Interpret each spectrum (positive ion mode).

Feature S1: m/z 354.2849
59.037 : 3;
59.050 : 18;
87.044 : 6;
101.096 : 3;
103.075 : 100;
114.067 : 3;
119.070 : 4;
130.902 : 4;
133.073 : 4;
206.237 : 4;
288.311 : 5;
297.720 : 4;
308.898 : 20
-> Ion C17H40NO6+, likely [M+NH4]+ of C17H36O6; structure open. Class: Organooxygen compounds. Confidence 0.90. Retention 5.6 min.
Candidates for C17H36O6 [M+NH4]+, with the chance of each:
- CCCCOCCOCCOCOCCOCCOCCCC: 0.31
- not listed: 0.69
Annotated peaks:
- 59.050: C3H7O+
- 87.044: C4H7O2+
- 103.075: C5H11O2+
- 119.070: C5H11O3+

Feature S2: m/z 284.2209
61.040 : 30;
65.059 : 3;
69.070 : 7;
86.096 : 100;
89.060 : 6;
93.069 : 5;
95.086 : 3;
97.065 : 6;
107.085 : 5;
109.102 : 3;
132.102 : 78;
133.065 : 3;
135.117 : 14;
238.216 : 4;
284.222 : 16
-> Ion C16H30NO3+, likely [M+H]+ of C16H29NO3; structure open. Class: Carboxylic acids and derivatives. Confidence 0.72. Retention 5.7 min.
Annotated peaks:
- 69.070: C5H9+
- 86.096: C5H12N+
- 93.069: C7H9+
- 97.065: C6H9O+
- 107.085: C8H11+
- 132.102: C6H14NO2+
- 135.117: C10H15+
- 238.216: C15H28NO+
- 284.222: C16H30NO3+ precursor

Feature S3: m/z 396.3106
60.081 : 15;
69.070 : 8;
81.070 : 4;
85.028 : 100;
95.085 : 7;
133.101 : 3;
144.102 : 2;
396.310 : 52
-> Ion formula C23H42NO4+; adduct and structure open. Class: Fatty Acyls. Confidence 1.00. Retention 5.8 min.
Annotated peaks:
- 60.081: C3H10N+
- 69.070: C5H9+
- 85.028: C4H5O2+
- 95.085: C7H11+
- 396.310: C23H42NO4+ precursor

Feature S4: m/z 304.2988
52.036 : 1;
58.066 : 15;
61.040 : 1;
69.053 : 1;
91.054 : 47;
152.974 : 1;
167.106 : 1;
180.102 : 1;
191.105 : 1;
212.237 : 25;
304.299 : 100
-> Benzododecinium, CCCCCCCCCCCC[N+](C)(C)Cc1ccccc1 or a close isomer (C21H38N, [M]+). Class: Benzene and substituted derivatives. Confidence 0.97. Retention 6.0 min.
Candidates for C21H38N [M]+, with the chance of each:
- Benzododecinium, CCCCCCCCCCCC[N+](C)(C)Cc1ccccc1: 0.97
- not listed: 0.03
Annotated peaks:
- 58.066: C3H8N+
- 91.054: C7H7+
- 212.237: C14H30N+
- 304.299: C21H38N+ precursor

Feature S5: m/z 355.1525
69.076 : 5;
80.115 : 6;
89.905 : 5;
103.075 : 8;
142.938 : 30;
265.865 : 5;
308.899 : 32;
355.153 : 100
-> Unassigned. Retention 6.1 min.

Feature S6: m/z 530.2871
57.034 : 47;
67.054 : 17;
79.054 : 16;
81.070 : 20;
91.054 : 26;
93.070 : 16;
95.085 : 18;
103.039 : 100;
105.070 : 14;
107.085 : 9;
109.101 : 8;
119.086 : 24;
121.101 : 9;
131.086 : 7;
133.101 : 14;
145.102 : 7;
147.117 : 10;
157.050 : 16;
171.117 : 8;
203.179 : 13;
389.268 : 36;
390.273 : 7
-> Ion formula C26H45NO8P+; adduct and structure open. Class: Glycerophospholipids. Confidence 0.92. Retention 6.2 min.
Annotated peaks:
- 57.034: C3H5O+
- 67.054: C5H7+
- 79.054: C6H7+
- 81.070: C6H9+
- 91.054: C7H7+
- 93.070: C7H9+
- 95.085: C7H11+
- 103.039: C4H7O3+
- 105.070: C8H9+
- 107.085: C8H11+
- 109.101: C8H13+
- 119.086: C9H11+
- 121.101: C9H13+
- 131.086: C10H11+
- 133.101: C10H13+
- 145.102: C11H13+
- 147.117: C11H15+
- 157.050: C7H9O4+
- 171.117: C13H15+
- 203.179: C15H23+
- 389.268: C24H37O4+

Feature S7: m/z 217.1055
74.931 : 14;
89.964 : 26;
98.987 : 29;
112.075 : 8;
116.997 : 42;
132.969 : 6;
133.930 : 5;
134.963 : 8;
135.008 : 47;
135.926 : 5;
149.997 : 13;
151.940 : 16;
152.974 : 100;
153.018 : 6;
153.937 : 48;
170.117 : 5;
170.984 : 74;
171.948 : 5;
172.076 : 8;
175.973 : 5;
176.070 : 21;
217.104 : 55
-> Unassigned. Retention 6.3 min.

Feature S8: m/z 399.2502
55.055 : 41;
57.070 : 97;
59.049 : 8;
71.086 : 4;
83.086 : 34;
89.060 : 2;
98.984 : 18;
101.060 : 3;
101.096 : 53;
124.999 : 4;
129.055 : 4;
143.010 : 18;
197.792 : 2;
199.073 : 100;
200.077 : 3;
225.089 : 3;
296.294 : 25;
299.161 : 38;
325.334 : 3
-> C18H39O7P, seen as [M+H]+; assigned to Tri(butoxyethyl)phosphate, CCCCOCCOP(=O)(OCCOCCCC)OCCOCCCC. Class: Organic phosphoric acids and derivatives. Confidence 0.97. Retention 6.4 min.
Candidates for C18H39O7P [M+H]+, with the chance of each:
- Tri(butoxyethyl)phosphate, CCCCOCCOP(=O)(OCCOCCCC)OCCOCCCC: 0.97
- not listed: 0.03
Annotated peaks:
- 55.055: C4H7+
- 57.070: C4H9+
- 59.049: C3H7O+
- 71.086: C5H11+
- 83.086: C6H11+
- 98.984: H4O4P+
- 101.096: C6H13O+
- 143.010: C2H8O5P+
- 199.073: C6H16O5P+
- 299.161: C12H28O6P+

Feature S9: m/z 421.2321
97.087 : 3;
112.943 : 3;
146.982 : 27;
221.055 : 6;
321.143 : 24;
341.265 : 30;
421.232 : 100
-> Ion C18H39NaO7P+, likely [M+Na]+ of C18H39O7P; structure open. Class: Organic phosphoric acids and derivatives. Confidence 0.93. Retention 6.4 min.
Candidates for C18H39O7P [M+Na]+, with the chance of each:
- Tri(butoxyethyl)phosphate, CCCCOCCOP(=O)(OCCOCCCC)OCCOCCCC: 0.16
- not listed: 0.84
Annotated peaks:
- 146.982: C2H5NaO4P+
- 221.055: C6H15NaO5P+
- 321.143: C12H27NaO6P+
- 341.265: C18H38NaO4+
- 421.232: C18H39NaO7P+ precursor

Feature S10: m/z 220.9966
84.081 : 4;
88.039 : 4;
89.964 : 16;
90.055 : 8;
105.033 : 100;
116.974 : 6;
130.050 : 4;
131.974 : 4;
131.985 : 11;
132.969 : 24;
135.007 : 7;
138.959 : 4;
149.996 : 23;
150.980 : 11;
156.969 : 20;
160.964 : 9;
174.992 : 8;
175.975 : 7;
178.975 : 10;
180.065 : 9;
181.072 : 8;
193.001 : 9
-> Unassigned. Retention 6.5 min.

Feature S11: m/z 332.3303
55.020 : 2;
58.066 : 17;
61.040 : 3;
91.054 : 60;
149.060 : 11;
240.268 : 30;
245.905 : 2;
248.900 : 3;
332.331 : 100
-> Benzyl-dimethyl-tetradecylammonium, CCCCCCCCCCCCCC[N+](C)(C)Cc1ccccc1 or a close isomer (C23H42N, [M]+). Class: Benzene and substituted derivatives. Confidence 0.95. Retention 6.6 min.
Candidates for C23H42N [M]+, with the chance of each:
- Benzyl-dimethyl-tetradecylammonium, CCCCCCCCCCCCCC[N+](C)(C)Cc1ccccc1: 0.95
- not listed: 0.05
Annotated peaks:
- 58.066: C3H8N+
- 91.054: C7H7+
- 240.268: C16H34N+
- 332.331: C23H42N+ precursor

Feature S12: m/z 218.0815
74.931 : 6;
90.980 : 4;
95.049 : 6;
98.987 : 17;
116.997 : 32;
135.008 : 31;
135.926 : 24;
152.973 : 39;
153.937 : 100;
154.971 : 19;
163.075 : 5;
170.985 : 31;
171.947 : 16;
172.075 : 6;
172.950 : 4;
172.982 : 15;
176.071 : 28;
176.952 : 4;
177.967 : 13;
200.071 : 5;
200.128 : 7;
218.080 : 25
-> Unknown. Retention 6.8 min.

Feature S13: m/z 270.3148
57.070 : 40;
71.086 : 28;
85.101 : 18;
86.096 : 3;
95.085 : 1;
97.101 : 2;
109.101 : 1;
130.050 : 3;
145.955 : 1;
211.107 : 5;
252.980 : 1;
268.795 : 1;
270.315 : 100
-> Ion formula C18H40N+; adduct and structure open. Class: Organonitrogen compounds. Confidence 1.00. Retention 6.9 min.
Annotated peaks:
- 57.070: C4H9+
- 71.086: C5H11+
- 85.101: C6H13+
- 86.096: C5H12N+
- 97.101: C7H13+
- 270.315: C18H40N+ precursor

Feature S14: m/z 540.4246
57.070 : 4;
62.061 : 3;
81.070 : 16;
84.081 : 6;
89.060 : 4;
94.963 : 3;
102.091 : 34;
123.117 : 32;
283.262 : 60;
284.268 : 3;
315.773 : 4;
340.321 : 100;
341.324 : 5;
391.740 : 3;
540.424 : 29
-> Ion formula C31H58NO6+; adduct and structure open. Class: Fatty Acyls. Confidence 0.99. Retention 7.0 min.
Annotated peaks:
- 57.070: C4H9+
- 81.070: C6H9+
- 84.081: C5H10N+
- 102.091: C5H12NO+
- 123.117: C9H15+
- 283.262: C18H35O2+
- 340.321: C21H42NO2+
- 540.424: C31H58NO6+ precursor

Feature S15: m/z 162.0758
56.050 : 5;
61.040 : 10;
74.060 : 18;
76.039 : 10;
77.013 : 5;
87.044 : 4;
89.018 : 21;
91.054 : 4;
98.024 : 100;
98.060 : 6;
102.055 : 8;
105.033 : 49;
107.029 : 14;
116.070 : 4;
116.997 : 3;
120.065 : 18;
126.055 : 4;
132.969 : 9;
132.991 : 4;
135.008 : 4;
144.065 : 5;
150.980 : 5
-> Ion C6H12NO4+, likely [M+H]+ of C6H11NO4; structure open. Confidence 0.97. Retention 7.0 min.
Candidates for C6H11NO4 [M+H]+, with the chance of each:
- N-acetyl-threonine, CC(=O)NC(C(=O)O)C(C)O: 0.06
- 3-hydroxybutyroyl glycine, CC(O)CC(=O)NCC(=O)O: 0.04
- not listed: 0.90
Annotated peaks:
- 56.050: C3H6N+
- 74.060: C3H8NO+
- 76.039: C2H6NO2+
- 98.024: C4H4NO2+
- 98.060: C5H8NO+
- 102.055: C4H8NO2+
- 120.065: C4H10NO3+
- 126.055: C6H8NO2+
- 144.065: C6H10NO3+

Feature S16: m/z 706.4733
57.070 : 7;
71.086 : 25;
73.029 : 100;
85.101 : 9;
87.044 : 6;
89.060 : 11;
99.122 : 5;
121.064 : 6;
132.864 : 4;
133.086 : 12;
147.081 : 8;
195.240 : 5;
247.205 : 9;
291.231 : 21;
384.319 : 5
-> Ion C36H68NO12+, likely [M+NH4]+ of C36H64O12; structure open. Confidence 0.92. Retention 7.1 min.
Candidates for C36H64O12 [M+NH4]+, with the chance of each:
- CCCCCCCCCc1ccc(OCCOCCOCCOCCOCCOCCOCCOCCOCCOCCOC=O)cc1 (in silico): 0.15
- CCCCCCCCCc1ccc(OCCOCCOCCOCCOCCOCCOCCOCCOCCOCC(=O)OC)cc1: 0.08
- CCCCCCCCCc1ccc(OCCOCCOCCOCCOCCOCCOCCOCCOCCOCCC(=O)O)cc1: 0.07
- not listed: 0.70
Annotated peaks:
- 57.070: C4H9+
- 71.086: C5H11+
- 73.029: C3H5O2+
- 85.101: C6H13+
- 87.044: C4H7O2+
- 89.060: C4H9O2+
- 121.064: C8H9O+
- 133.086: C6H13O3+
- 147.081: C10H11O+
- 247.205: C17H27O+
- 291.231: C19H31O2+

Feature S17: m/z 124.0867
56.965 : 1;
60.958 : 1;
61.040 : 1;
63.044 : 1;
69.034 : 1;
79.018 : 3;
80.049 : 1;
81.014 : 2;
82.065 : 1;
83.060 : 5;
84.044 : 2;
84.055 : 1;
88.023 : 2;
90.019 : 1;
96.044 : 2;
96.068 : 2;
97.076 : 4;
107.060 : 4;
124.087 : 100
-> Ion formula C6H10N3+; adduct and structure open. Class: Diazines. Confidence 1.00. Retention 7.2 min.
Annotated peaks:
- 80.049: C5H6N+
- 82.065: C5H8N+
- 83.060: C4H7N2+
- 84.055: C3H6N3+
- 97.076: C5H9N2+
- 107.060: C6H7N2+
- 124.087: C6H10N3+ precursor

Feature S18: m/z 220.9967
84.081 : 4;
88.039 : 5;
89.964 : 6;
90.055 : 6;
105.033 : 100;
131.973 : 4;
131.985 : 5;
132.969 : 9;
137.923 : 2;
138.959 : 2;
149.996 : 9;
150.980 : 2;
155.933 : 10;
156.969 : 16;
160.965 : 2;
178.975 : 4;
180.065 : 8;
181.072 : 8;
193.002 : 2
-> No confident match or formula. Retention 7.6 min.

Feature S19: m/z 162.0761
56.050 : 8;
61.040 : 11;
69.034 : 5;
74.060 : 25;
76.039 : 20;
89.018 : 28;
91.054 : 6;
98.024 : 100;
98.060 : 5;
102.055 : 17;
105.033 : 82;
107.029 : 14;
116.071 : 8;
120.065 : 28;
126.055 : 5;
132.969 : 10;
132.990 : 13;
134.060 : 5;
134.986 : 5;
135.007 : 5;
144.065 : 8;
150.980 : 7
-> Ion C6H12NO4+, likely [M+H]+ of C6H11NO4; structure open. Confidence 0.97. Retention 7.6 min.
Candidates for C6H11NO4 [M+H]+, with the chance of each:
- N-acetyl-threonine, CC(=O)NC(C(=O)O)C(C)O: 0.06
- 3-hydroxybutyroyl glycine, CC(O)CC(=O)NCC(=O)O: 0.04
- not listed: 0.90
Annotated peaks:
- 56.050: C3H6N+
- 69.034: C4H5O+
- 74.060: C3H8NO+
- 76.039: C2H6NO2+
- 98.024: C4H4NO2+
- 98.060: C5H8NO+
- 102.055: C4H8NO2+
- 116.071: C5H10NO2+
- 120.065: C4H10NO3+
- 126.055: C6H8NO2+
- 144.065: C6H10NO3+

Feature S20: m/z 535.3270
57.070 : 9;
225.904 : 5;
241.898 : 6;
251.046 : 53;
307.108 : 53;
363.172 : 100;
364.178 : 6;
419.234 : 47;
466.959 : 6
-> No annotation. Retention 7.7 min.

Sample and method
Source: Homo sapiens
Instrument: Q Exactive
Method: C18 RP-UHPLC, positive mode, Q Exactive
Clinical group: no diabetes, overweight
Material: urine
Study: IIN - Seed Urine Data
Repository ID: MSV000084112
